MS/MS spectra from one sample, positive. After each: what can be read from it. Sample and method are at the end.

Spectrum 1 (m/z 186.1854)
- INTENSE (> 50 %): 186.1855 [precursor]
- MODERATE (15–50 %): 116.1071 [C6H14NO+ (loss of C5H10)]
- FAINT (≤ 15 %): 71.0858 [C5H11+]; 119.9752; 122.9647
C11H24NO+; most likely C11H23NO as [M+H]+. No structure assigned. Confidence 0.99. Elutes at 10.5 min.
Candidates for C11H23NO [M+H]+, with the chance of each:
CCC(C)CNC(=O)C(C)C(C)C (in silico), p=0.15
3-methyl-N-(2-methylbutyl)pentanamide, CCC(C)CNC(=O)CC(C)CC, p=0.09
N-[(2S)-2-methylbutyl]hexanamide, CCCCCC(=O)NCC(C)CC, p=0.05
N-pentylhexanamide, CCCCCNC(=O)CCCCC, p=0.03
none of these, p=0.68

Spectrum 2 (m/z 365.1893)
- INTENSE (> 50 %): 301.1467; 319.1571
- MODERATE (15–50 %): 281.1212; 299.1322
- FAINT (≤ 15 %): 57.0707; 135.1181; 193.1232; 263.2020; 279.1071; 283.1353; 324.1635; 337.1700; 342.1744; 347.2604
Not annotated. Elutes at 2.7 min.

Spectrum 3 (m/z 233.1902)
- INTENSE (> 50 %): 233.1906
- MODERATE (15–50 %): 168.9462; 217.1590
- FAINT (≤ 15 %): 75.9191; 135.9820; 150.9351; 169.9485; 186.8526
No confident match or formula. Elutes at 10.5 min.

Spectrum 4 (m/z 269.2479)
- INTENSE (> 50 %): 69.0703 [C5H9+]; 109.1014 [C8H13+]; 123.1171 [C9H15+]
- MODERATE (15–50 %): 83.0861 [C6H11+]; 95.0857 [C7H11+]; 111.1168 [C8H15+]; 121.1018 [C9H13+]; 127.1123 [C8H15O+]; 135.1176 [C10H15+]; 137.1328 [C10H17+]; 149.1333; 191.1802 [C14H23+ (loss of C3H10O2)]; 233.2276 [C17H29+ (loss of 2 H2O)]; 269.2490 [precursor]
C17H33O2+; most likely C17H32O2 as [M+H]+. No structure assigned. Confidence 0.85. Elutes at 10.6 min.
Candidates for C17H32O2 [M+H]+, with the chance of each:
CC(O)CC1C(C)(O)CCC2C(C)(C)CCCC21C, p=0.16
none of these, p=0.84

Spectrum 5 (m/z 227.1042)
- INTENSE (> 50 %): 186.0774 [C9H8N5+ (loss of C2H3N)]; 227.1035 [precursor]
- MODERATE (15–50 %): 145.0513 [C7H5N4+ (loss of C4H6N2)]; 159.0667 [C8H7N4+ (loss of C3H4N2)]; 185.0829 [C10H9N4+ (loss of CH2N2)]; 187.0853 [C9H9N5+•]; 200.0940 [C10H10N5+ (loss of HCN)]
- FAINT (≤ 15 %): 132.0567 [C7H6N3+ (loss of C4H5N3)]; 146.0717 [C8H8N3+ (loss of C3H3N3)]; 161.0829 [C8H9N4+ (loss of C3H2N2)]; 173.0815 [C9H9N4+ (loss of C2H2N2)]; 180.0771; 187.0997; 204.0867
Ion formula probably C11H11N6+. Confidence 0.80. Elutes at 12.6 min.

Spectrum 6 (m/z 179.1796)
- INTENSE (> 50 %): 67.0546 [C5H7+]; 81.0701 [C6H9+ (loss of C7H14)]; 95.0857 [C7H11+ (loss of C6H12)]; 109.1013 [C8H13+ (loss of C5H10)]
- MODERATE (15–50 %): 113.9639; 123.1169 [C9H15+ (loss of C4H8)]; 131.9744; 146.9615
- FAINT (≤ 15 %): 55.0548 [C4H7+]; 69.0703 [C5H9+]; 83.0859 [C6H11+ (loss of C7H12)]; 128.9509; 155.9750; 179.1795 [precursor]
The ion is C13H23+. Confidence 1.00. Elutes at 2.5 min.

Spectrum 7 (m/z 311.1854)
- INTENSE (> 50 %): 209.1176 [C12H17O3+]; 237.1124 [C13H17O4+ (loss of C4H10O)]
- MODERATE (15–50 %): 255.1233 [C13H19O5+ (loss of C4H8)]
- FAINT (≤ 15 %): 57.0705 [C4H9+]; 61.9085; 67.9037; 80.9396; 91.8670; 102.8811; 117.0699 [C9H9+]; 153.0549 [C8H9O3+]; 210.1204; 238.1149; 293.1753 [C17H25O4+ (loss of H2O)]
Ion formula probably C17H27O5+. Confidence 0.83. Elutes at 10.4 min.

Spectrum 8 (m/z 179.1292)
- INTENSE (> 50 %): 137.0824 [C6H9N4+ (loss of C3H6)]
- MODERATE (15–50 %): 95.0605 [C5H7N2+ (loss of C4H8N2)]
- FAINT (≤ 15 %): 68.0499 [C4H6N+]; 110.0716 [C5H8N3+ (loss of C4H7N)]; 113.9638; 120.0559 [C6H6N3+ (loss of C3H9N)]; 128.9509; 131.9743; 136.0870; 138.0864; 146.9616; 155.9749; 161.0826; 179.1288 [precursor]
The ion is C9H15N4+. Confidence 1.00. Elutes at 4.4 min.

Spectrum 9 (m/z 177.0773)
- INTENSE (> 50 %): 134.0714 [C7H8N3+ (loss of HNCO)]; 135.0794 [C7H9N3+•]
- MODERATE (15–50 %): 82.0528; 94.0527 [C5H6N2+•]; 95.0606 [C5H7N2+ (loss of C3H2N2O)]; 122.0714 [C6H8N3+ (loss of C2HNO)]; 136.0865
- FAINT (≤ 15 %): 54.0343 [C3H4N+]; 68.0499 [C4H6N+]; 108.0683; 135.0671 [C6H7N4+ (loss of C2H2O)]; 161.0822; 175.0983; 177.0781 [precursor]
Ion formula probably C8H9N4O+. Confidence 0.85. Elutes at 3.0 min.

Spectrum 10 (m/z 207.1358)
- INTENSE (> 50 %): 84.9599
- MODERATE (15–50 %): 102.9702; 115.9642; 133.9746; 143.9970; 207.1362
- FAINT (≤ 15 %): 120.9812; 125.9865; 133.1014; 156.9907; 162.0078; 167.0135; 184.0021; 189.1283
Unassigned. Elutes at 10.3 min.

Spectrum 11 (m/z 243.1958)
- INTENSE (> 50 %): 71.0496 [C4H7O+]; 71.0859 [C5H11+]; 99.0806 [C6H11O+]; 172.0870
- MODERATE (15–50 %): 57.0706 [C4H9+]; 73.9282; 81.0701 [C6H9+]; 109.1011 [C8H13+]; 123.1169 [C9H15+]; 189.1644 [C14H21+ (loss of 3 H2O)]; 216.0774
C14H27O3+; most likely C14H26O3 as [M+H]+. No structure assigned. Confidence 0.93. Elutes at 2.5 min.

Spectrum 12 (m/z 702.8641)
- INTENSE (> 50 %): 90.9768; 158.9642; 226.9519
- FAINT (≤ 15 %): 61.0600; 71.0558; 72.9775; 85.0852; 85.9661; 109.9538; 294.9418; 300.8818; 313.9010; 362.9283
No confident match or formula. Elutes at 5.9 min.

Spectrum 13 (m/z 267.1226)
- INTENSE (> 50 %): 107.0493 [C7H7O+]; 267.1218 [precursor]
- MODERATE (15–50 %): 83.0497 [C5H7O+]; 91.0544 [C7H7+]; 95.0861 [C7H11+]
- FAINT (≤ 15 %): 61.0022; 67.0550 [C5H7+]; 71.0497 [C4H7O+]; 81.0703 [C6H9+]; 121.1009 [C9H13+]; 123.0811 [C8H11O+]; 124.9167; 159.0808 [C11H11O+]; 249.1857
The ion is C14H19O5+. Confidence 0.99. Elutes at 10.4 min.

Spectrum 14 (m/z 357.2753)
- INTENSE (> 50 %): 130.0500 [C5H8NO3+]
- MODERATE (15–50 %): 84.0446 [C4H6NO+]; 129.0660 [C5H9N2O2+]; 147.0766 [C5H11N2O3+]
- FAINT (≤ 15 %): 57.0704; 71.0859; 81.0701 [C6H9+]; 83.0606 [C4H7N2+]; 85.1013 [C6H13+]; 95.0857 [C7H11+]; 101.0710 [C4H9N2O+]; 109.1011 [C8H13+]; 131.0535; 228.2326 [C14H30NO+]
Putatively Gln-C14:0 (C19H36N2O4, [M+H]+): CCCCCCCCCCCCCC(=O)NC(CCC(N)=O)C(=O)O The spectrum does not place double bonds or branches. Elutes at 2.5 min.

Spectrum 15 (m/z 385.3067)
- INTENSE (> 50 %): 130.0501 [C5H8NO3+]
- MODERATE (15–50 %): 84.0446 [C4H6NO+]; 129.0660 [C5H9N2O2+]; 147.0766 [C5H11N2O3+]
- FAINT (≤ 15 %): 57.0704 [C4H9+]; 71.0859 [C5H11+]; 83.0607 [C4H7N2+]; 85.1015 [C6H13+]; 95.0857 [C7H11+]; 101.0710 [C4H9N2O+]; 102.0553 [C4H8NO2+]; 131.0538; 148.0605; 256.2627
[M+H]+ of Gln-C16:0 (C21H40N2O4); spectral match. CCCCCCCCCCCCCCCC(=O)NC(CCC(N)=O)C(=O)O Chain isomers are possible. Elutes at 2.6 min.

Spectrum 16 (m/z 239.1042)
- INTENSE (> 50 %): 198.0777 [C10H8N5+ (loss of C2H3N)]; 239.1044 [precursor]
- MODERATE (15–50 %): 199.0856 [C10H9N5+•]; 212.0936 [C11H10N5+ (loss of HCN)]
- FAINT (≤ 15 %): 120.0553 [C6H6N3+]; 122.0710 [C6H8N3+]; 157.0517 [C8H5N4+ (loss of C4H6N2)]; 158.0717 [C9H8N3+ (loss of C3H3N3)]; 159.0673 [C8H7N4+ (loss of C4H4N2)]; 164.8462; 171.0664 [C9H7N4+ (loss of C3H4N2)]; 185.0827 [C10H9N4+ (loss of C2H2N2)]; 197.0834 [C11H9N4+ (loss of CH2N2)]; 222.9446
Ion formula probably C12H11N6+. Confidence 0.79. Elutes at 13.0 min.

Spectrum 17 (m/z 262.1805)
- INTENSE (> 50 %): 262.1806 [precursor]
- MODERATE (15–50 %): 58.0657 [C3H8N+]
- FAINT (≤ 15 %): 57.0703 [C4H9+]; 108.0648; 133.9025; 161.0955 [C11H13O+]; 189.0909 [C12H13O2+ (loss of C4H11N)]; 205.1223 [C13H17O2+ (loss of C3H7N)]; 221.1545 [C14H21O2+ (loss of C2H3N)]; 245.1557
The ion is C16H24NO2+. Confidence 1.00. Elutes at 5.9 min.

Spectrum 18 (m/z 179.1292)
- INTENSE (> 50 %): 137.0823 [C6H9N4+ (loss of C3H6)]
- MODERATE (15–50 %): 95.0605 [C5H7N2+ (loss of C4H8N2)]
- FAINT (≤ 15 %): 68.0499 [C4H6N+]; 69.0451; 96.0556; 110.0715; 113.9638; 120.0555; 122.0714; 131.9745; 136.0870; 138.0861; 161.0820; 179.1285 [precursor]
The ion is C9H15N4+. Confidence 1.00. Elutes at 3.9 min.

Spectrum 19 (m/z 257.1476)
- INTENSE (> 50 %): 140.0685 [C5H11NNaO2+]
- MODERATE (15–50 %): 234.9531
- FAINT (≤ 15 %): 84.9603; 186.8492
The ion is C10H22N2NaO4+. Confidence 0.98. Elutes at 9.6 min.

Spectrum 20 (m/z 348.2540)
- INTENSE (> 50 %): 120.0809 [C8H10N+]; 166.0866 [C9H12NO2+]
- FAINT (≤ 15 %): 57.0704 [C4H9+]; 71.0858 [C5H11+]; 81.0698 [C6H9+]; 95.0859 [C7H11+]; 121.0855; 123.0820; 167.0903; 188.9580; 236.9938; 285.1130; 303.1261; 308.1311
C21H33NO3, seen as [M+H]+. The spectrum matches N-Dodecanoylphenylalanine, c1ccccc1CC(NC(=O)CCCCCCCCCCC)C(=O)O (MSI level 2). The spectrum does not place double bonds or branches. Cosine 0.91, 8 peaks. Elutes at 2.6 min.

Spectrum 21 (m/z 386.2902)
- INTENSE (> 50 %): 130.0500 [C5H8NO3+]; 148.0604 [C5H10NO4+]
- MODERATE (15–50 %): 84.0446 [C4H6NO+]; 102.0550 [C4H8NO2+]
- FAINT (≤ 15 %): 57.0703; 63.9691; 81.0700 [C6H9+]; 95.0854 [C7H11+]; 101.1197; 129.0663; 256.7328
C21H39NO5, [M+H]+, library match (level 2). SMILES CCCCCCCCCCCCCCCC(=O)NC(CCC(=O)O)C(=O)O Branching and double-bond position are not determined by this spectrum. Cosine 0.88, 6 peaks. Elutes at 2.6 min.

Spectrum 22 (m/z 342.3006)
- INTENSE (> 50 %): 86.0967 [C5H12N+]; 132.1021 [C6H14NO2+]
- FAINT (≤ 15 %): 69.0703 [C5H9+]; 71.0861 [C5H11+]; 86.0607 [C4H8NO+]; 95.0861 [C7H11+]; 109.1014 [C8H13+]; 146.0585; 216.9010; 223.0173
[M+H]+, C20H39NO3, CCCCCCCCCCCCCC(=O)NC(CC(C)C)C(=O)O, Leu-C14:0 [level 2] Chain isomers are possible. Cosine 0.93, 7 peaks. Elutes at 2.7 min.

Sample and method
Study organism: Bacteria
Instrument: Q Exactive
Sample metadata: strain: JB232; treatment: iron added
Project: Cheese culture extracts 20190516
